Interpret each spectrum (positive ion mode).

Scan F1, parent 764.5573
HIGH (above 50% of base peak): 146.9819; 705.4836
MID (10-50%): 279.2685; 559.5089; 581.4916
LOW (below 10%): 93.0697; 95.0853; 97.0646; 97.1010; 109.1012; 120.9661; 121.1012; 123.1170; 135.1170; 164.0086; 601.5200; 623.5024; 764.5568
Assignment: C42H80NNaO7P+; most likely C42H80NO7P as [M+Na]+. No structure assigned. Elutes at 20.0 min.
Annotated peaks: 95.0853 = C7H11+; 109.1012 = C8H13+; 121.1012 = C9H13+; 135.1170 = C10H15+; 146.9819 = C2H5NaO4P+; 279.2685 = C19H35O+; 705.4836 = C39H71NaO7P+ (loss of C3H9N); 764.5568 = C42H80NNaO7P+ precursor

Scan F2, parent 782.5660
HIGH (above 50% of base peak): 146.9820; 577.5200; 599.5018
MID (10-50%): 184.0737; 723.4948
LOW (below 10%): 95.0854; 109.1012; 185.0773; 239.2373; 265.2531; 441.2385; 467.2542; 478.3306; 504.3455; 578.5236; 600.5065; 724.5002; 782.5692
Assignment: Lipid PC 34:1 (C42H82NO8P, [M+Na]+); chains and positions are not fixed. Elutes at 20.3 min.
Annotated peaks: 146.9820 = C2H5NaO4P+; 467.2542 = C23H41NaO6P+; 723.4948 = C39H73NaO8P+ (loss of C3H9N); 782.5692 = C42H82NNaO8P+ precursor

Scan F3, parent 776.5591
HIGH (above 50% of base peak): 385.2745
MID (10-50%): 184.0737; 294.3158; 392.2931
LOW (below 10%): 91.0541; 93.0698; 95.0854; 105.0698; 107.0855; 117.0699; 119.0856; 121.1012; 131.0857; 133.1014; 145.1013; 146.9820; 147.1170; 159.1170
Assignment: Composition C45H79NO7P+; not identified further. Elutes at 21.5 min.
Annotated peaks: 91.0541 = C7H7+; 93.0698 = C7H9+; 95.0854 = C7H11+; 105.0698 = C8H9+; 107.0855 = C8H11+; 117.0699 = C9H9+; 119.0856 = C9H11+; 121.1012 = C9H13+; 131.0857 = C10H11+; 133.1014 = C10H13+; 145.1013 = C11H13+; 184.0737 = C5H15NO4P+; 294.3158 = C20H40N+; 385.2745 = C25H37O3+

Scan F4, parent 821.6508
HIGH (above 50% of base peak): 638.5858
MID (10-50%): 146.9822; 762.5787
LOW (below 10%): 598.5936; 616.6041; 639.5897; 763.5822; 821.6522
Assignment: C46H91N2NaO6P+; most likely C46H91N2O6P as [M+Na]+. No structure assigned. Class: Sphingolipids. Elutes at 22.6 min.
Annotated peaks: 146.9822 = C2H5NaO4P+; 762.5787 = C43H82NNaO6P+ (loss of C3H9N); 821.6522 = C46H91N2NaO6P+ precursor

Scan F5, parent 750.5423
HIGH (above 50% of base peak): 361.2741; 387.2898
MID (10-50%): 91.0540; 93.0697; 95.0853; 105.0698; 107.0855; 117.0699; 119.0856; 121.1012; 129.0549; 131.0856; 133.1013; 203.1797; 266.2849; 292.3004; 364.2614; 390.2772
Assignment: Composition C43H77NO7P+; not identified further. Class: Glycerophospholipids. Elutes at 20.3 min.
Annotated peaks: 91.0540 = C7H7+; 93.0697 = C7H9+; 95.0853 = C7H11+; 105.0698 = C8H9+; 107.0855 = C8H11+; 117.0699 = C9H9+; 119.0856 = C9H11+; 121.1012 = C9H13+; 129.0549 = C6H9O3+; 131.0856 = C10H11+; 133.1013 = C10H13+; 203.1797 = C15H23+; 266.2849 = C18H36N+; 292.3004 = C20H38N+; 361.2741 = C23H37O3+; 364.2614 = C18H39NO4P+; 387.2898 = C25H39O3+; 390.2772 = C20H41NO4P+

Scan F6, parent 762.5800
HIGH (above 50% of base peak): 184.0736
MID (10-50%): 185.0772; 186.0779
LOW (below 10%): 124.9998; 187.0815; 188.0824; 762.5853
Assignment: No confident match or formula. Elutes at 19.0 min.

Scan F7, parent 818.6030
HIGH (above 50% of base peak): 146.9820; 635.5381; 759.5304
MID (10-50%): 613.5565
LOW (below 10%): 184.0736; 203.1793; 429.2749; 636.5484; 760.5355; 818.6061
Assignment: C46H86NNaO7P+; most likely C46H86NO7P as [M+Na]+. No structure assigned. Class: Glycerophospholipids. Elutes at 21.8 min.
Annotated peaks: 146.9820 = C2H5NaO4P+; 759.5304 = C43H77NaO7P+ (loss of C3H9N); 818.6061 = C46H86NNaO7P+ precursor

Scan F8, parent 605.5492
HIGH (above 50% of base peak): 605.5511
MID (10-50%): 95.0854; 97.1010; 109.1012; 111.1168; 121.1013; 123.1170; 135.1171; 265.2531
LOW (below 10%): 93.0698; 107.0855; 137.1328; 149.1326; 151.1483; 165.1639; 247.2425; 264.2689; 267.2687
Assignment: C39H73O4+; most likely C39H74O5 as [M+H-H2O]+. No structure assigned. Class: Glycerolipids. Elutes at 22.4 min.
Annotated peaks: 93.0698 = C7H9+; 95.0854 = C7H11+; 97.1010 = C7H13+; 107.0855 = C8H11+; 109.1012 = C8H13+; 111.1168 = C8H15+; 121.1013 = C9H13+; 123.1170 = C9H15+; 135.1171 = C10H15+; 137.1328 = C10H17+; 149.1326 = C11H17+; 151.1483 = C11H19+; 165.1639 = C12H21+; 247.2425 = C18H31+; 265.2531 = C18H33O+; 267.2687 = C18H35O+; 605.5511 = C39H73O4+ precursor

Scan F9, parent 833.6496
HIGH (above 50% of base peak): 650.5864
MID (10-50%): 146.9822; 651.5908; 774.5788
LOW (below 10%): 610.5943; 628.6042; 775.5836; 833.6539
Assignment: C47H91N2NaO6P+; most likely C47H91N2O6P as [M+Na]+. No structure assigned. Class: Sphingolipids. Elutes at 22.2 min.
Annotated peaks: 146.9822 = C2H5NaO4P+; 774.5788 = C44H82NNaO6P+ (loss of C3H9N); 833.6539 = C47H91N2NaO6P+ precursor

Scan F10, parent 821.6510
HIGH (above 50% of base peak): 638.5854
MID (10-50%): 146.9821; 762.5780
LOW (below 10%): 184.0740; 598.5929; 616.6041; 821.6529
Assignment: C46H91N2NaO6P+; most likely C46H91N2O6P as [M+Na]+. No structure assigned. Class: Sphingolipids. Elutes at 23.0 min.
Annotated peaks: 146.9821 = C2H5NaO4P+; 762.5780 = C43H82NNaO6P+ (loss of C3H9N); 821.6529 = C46H91N2NaO6P+ precursor

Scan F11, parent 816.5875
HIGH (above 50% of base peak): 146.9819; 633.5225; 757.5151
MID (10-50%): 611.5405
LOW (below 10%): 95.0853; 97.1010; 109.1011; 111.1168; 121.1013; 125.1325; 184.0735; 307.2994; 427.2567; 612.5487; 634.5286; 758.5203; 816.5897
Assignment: C46H84NNaO7P+; most likely C46H84NO7P as [M+Na]+. No structure assigned. Elutes at 20.1 min.
Annotated peaks: 97.1010 = C7H13+; 111.1168 = C8H15+; 146.9819 = C2H5NaO4P+; 757.5151 = C43H75NaO7P+ (loss of C3H9N); 816.5897 = C46H84NNaO7P+ precursor

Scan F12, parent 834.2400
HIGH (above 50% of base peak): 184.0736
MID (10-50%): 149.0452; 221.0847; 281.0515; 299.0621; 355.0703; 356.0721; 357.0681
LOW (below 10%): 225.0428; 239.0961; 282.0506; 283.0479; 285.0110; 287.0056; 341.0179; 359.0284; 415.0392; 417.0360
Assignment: Unassigned. Elutes at 23.6 min.

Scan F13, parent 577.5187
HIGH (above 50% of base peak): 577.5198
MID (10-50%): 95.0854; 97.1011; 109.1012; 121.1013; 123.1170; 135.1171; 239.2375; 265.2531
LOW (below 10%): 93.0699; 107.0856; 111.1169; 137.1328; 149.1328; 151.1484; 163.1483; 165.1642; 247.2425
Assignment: Composition C37H69O4+; not identified further. Class: Glycerolipids. Elutes at 23.3 min.
Annotated peaks: 93.0699 = C7H9+; 95.0854 = C7H11+; 97.1011 = C7H13+; 107.0856 = C8H11+; 109.1012 = C8H13+; 111.1169 = C8H15+; 121.1013 = C9H13+; 123.1170 = C9H15+; 135.1171 = C10H15+; 137.1328 = C10H17+; 149.1328 = C11H17+; 151.1484 = C11H19+; 163.1483 = C12H19+; 165.1642 = C12H21+; 239.2375 = C16H31O+; 247.2425 = C18H31+; 265.2531 = C18H33O+; 577.5198 = C37H69O4+ precursor

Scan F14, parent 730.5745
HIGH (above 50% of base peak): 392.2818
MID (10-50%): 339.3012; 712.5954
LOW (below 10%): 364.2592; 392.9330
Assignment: Composition C41H81NO7P+; not identified further. Elutes at 23.0 min.
Annotated peaks: 392.2818 = C23H38NO4+

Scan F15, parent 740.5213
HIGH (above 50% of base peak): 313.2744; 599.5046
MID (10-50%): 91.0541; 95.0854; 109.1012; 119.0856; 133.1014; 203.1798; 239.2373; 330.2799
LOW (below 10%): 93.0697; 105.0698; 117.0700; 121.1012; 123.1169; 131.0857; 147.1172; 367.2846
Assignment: Lipid: PE 36:4 (C41H74NO8P, [M+H]+). Elutes at 19.2 min.
Annotated peaks: 91.0541 = C7H7+; 93.0697 = C7H9+; 95.0854 = C7H11+; 105.0698 = C8H9+; 109.1012 = C8H13+; 117.0700 = C9H9+; 119.0856 = C9H11+; 121.1012 = C9H13+; 123.1169 = C9H15+; 131.0857 = C10H11+; 133.1014 = C10H13+; 147.1172 = C11H15+; 203.1798 = C15H23+; 239.2373 = C16H31O+; 313.2744 = C19H37O3+; 330.2799 = C22H36NO+; 367.2846 = C22H39O4+; 599.5046 = C39H67O4+

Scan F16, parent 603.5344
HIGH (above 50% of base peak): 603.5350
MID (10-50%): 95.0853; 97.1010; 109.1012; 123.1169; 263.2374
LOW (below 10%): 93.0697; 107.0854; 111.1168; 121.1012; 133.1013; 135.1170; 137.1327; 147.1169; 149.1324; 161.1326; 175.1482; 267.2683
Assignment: C39H71O4+; most likely C39H72O5 as [M+H-H2O]+. No structure assigned. Class: Glycerolipids. Elutes at 21.3 min.
Annotated peaks: 93.0697 = C7H9+; 95.0853 = C7H11+; 97.1010 = C7H13+; 107.0854 = C8H11+; 109.1012 = C8H13+; 111.1168 = C8H15+; 121.1012 = C9H13+; 123.1169 = C9H15+; 133.1013 = C10H13+; 135.1170 = C10H15+; 137.1327 = C10H17+; 147.1169 = C11H15+; 149.1324 = C11H17+; 161.1326 = C12H17+; 175.1482 = C13H19+; 263.2374 = C18H31O+; 267.2683 = C18H35O+; 603.5350 = C39H71O4+ precursor

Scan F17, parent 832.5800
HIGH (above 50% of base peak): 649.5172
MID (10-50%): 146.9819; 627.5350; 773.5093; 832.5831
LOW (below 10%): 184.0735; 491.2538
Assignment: C46H84NNaO8P+; most likely C46H84NO8P as [M+Na]+. No structure assigned. Elutes at 19.8 min.
Annotated peaks: 146.9819 = C2H5NaO4P+; 773.5093 = C43H75NaO8P+ (loss of C3H9N); 832.5831 = C46H84NNaO8P+ precursor

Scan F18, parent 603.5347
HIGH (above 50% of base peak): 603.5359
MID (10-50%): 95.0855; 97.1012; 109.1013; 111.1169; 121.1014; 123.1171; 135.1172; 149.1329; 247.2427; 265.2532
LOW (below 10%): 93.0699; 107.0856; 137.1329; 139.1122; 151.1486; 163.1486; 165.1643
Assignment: C39H71O4+; most likely C39H72O5 as [M+H-H2O]+. No structure assigned. Class: Glycerolipids. Elutes at 23.4 min.
Annotated peaks: 93.0699 = C7H9+; 95.0855 = C7H11+; 97.1012 = C7H13+; 107.0856 = C8H11+; 109.1013 = C8H13+; 111.1169 = C8H15+; 121.1014 = C9H13+; 123.1171 = C9H15+; 135.1172 = C10H15+; 137.1329 = C10H17+; 139.1122 = C9H15O+; 149.1329 = C11H17+; 151.1486 = C11H19+; 163.1486 = C12H19+; 165.1643 = C12H21+; 247.2427 = C18H31+; 265.2532 = C18H33O+; 603.5359 = C39H71O4+ precursor

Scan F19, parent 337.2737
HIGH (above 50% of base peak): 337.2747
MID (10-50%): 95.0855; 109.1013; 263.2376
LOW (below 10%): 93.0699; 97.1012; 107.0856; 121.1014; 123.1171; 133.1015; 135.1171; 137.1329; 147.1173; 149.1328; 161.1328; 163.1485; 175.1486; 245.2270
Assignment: Composition C21H37O3+; not identified further. Elutes at 22.5 min.
Annotated peaks: 93.0699 = C7H9+; 95.0855 = C7H11+; 97.1012 = C7H13+; 107.0856 = C8H11+; 109.1013 = C8H13+; 121.1014 = C9H13+; 123.1171 = C9H15+; 133.1015 = C10H13+; 135.1171 = C10H15+; 137.1329 = C10H17+; 147.1173 = C11H15+; 149.1328 = C11H17+; 161.1328 = C12H17+; 163.1485 = C12H19+; 175.1486 = C13H19+; 245.2270 = C18H29+ (loss of C3H8O3); 263.2376 = C18H31O+ (loss of C3H6O2); 337.2747 = C21H37O3+ precursor

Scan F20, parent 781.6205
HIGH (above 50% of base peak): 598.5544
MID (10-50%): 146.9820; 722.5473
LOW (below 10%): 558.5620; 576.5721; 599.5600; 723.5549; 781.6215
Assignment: C43H87N2NaO6P+; most likely C43H87N2O6P as [M+Na]+. No structure assigned. Class: Sphingolipids. Elutes at 22.1 min.
Annotated peaks: 146.9820 = C2H5NaO4P+; 722.5473 = C40H78NNaO6P+ (loss of C3H9N); 781.6215 = C43H87N2NaO6P+ precursor

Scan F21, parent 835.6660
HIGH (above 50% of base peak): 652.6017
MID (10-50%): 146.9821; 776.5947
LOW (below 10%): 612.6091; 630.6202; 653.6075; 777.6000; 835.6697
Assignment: Lipid SM 42:2;O2 (C47H93N2O6P, [M+Na]+); chains and positions are not fixed. Elutes at 23.4 min.
Annotated peaks: 146.9821 = C2H5NaO4P+; 776.5947 = C44H84NNaO6P+ (loss of C3H9N); 835.6697 = C47H93N2NaO6P+ precursor

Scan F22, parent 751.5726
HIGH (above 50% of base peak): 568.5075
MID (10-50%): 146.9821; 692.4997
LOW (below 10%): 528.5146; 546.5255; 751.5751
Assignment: Lipid SM 36:2;O2 (C41H81N2O6P, [M+Na]+); chains and positions are not fixed. Elutes at 18.6 min.
Annotated peaks: 146.9821 = C2H5NaO4P+; 692.4997 = C38H72NNaO6P+ (loss of C3H9N); 751.5751 = C41H81N2NaO6P+ precursor

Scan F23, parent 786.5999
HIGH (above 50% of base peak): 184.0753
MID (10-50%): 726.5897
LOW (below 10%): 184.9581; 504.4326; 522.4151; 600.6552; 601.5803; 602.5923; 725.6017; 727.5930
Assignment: Composition C44H85NO8P+; not identified further. Class: Glycerophospholipids. Elutes at 20.5 min.
Annotated peaks: 184.0753 = C12H10NO+

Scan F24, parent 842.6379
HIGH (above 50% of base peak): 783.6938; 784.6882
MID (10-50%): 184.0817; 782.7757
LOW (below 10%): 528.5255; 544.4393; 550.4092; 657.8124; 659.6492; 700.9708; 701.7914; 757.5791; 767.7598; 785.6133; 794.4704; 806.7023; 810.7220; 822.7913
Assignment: Unassigned. Elutes at 19.7 min.

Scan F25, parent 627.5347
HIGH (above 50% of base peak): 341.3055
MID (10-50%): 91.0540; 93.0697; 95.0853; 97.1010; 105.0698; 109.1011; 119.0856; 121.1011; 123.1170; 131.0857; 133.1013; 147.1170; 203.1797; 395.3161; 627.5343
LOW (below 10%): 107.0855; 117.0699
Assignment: C41H71O4+; most likely C41H72O5 as [M+H-H2O]+. No structure assigned. Elutes at 21.1 min.
Annotated peaks: 91.0540 = C7H7+; 93.0697 = C7H9+; 95.0853 = C7H11+; 97.1010 = C7H13+; 105.0698 = C8H9+; 107.0855 = C8H11+; 109.1011 = C8H13+; 117.0699 = C9H9+; 119.0856 = C9H11+; 121.1011 = C9H13+; 123.1170 = C9H15+; 131.0857 = C10H11+; 133.1013 = C10H13+; 147.1170 = C11H15+; 203.1797 = C15H23+; 341.3055 = C21H41O3+; 395.3161 = C24H43O4+; 627.5343 = C41H71O4+ precursor

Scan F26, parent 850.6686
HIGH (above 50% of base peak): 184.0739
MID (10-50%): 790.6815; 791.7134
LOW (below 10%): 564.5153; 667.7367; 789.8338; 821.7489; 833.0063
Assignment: ether phosphatidylcholine; PC O-42:5; C50H92NO7P; [M+H]+. Elutes at 23.0 min.
Annotated peaks: 184.0739 = C5H15NO4P+

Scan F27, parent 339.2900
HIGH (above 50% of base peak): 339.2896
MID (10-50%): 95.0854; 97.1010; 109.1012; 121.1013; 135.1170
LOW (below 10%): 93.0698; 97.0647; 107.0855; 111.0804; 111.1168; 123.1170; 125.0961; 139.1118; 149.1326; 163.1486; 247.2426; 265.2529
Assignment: Composition C21H39O3+; not identified further. Elutes at 22.5 min.
Annotated peaks: 93.0698 = C7H9+; 95.0854 = C7H11+; 97.0647 = C6H9O+; 97.1010 = C7H13+; 107.0855 = C8H11+; 109.1012 = C8H13+; 111.0804 = C7H11O+; 111.1168 = C8H15+; 121.1013 = C9H13+; 123.1170 = C9H15+; 125.0961 = C8H13O+; 135.1170 = C10H15+; 139.1118 = C9H15O+; 149.1326 = C11H17+; 163.1486 = C12H19+; 247.2426 = C18H31+ (loss of C3H8O3); 265.2529 = C18H33O+ (loss of C3H6O2); 339.2896 = C21H39O3+ precursor

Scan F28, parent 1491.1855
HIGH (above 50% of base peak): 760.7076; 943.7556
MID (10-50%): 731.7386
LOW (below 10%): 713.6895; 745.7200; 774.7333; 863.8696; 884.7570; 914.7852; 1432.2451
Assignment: No confident match or formula. Elutes at 20.4 min.

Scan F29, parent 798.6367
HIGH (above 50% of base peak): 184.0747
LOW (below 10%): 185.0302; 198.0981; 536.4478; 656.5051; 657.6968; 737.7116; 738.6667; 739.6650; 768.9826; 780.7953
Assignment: Level 3: PC O-38:3 | C46H88NO7P | [M+H]+. Elutes at 21.9 min.

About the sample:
Organism: Homo sapiens
Mass spectrometer: LTQ Velos ETD
Study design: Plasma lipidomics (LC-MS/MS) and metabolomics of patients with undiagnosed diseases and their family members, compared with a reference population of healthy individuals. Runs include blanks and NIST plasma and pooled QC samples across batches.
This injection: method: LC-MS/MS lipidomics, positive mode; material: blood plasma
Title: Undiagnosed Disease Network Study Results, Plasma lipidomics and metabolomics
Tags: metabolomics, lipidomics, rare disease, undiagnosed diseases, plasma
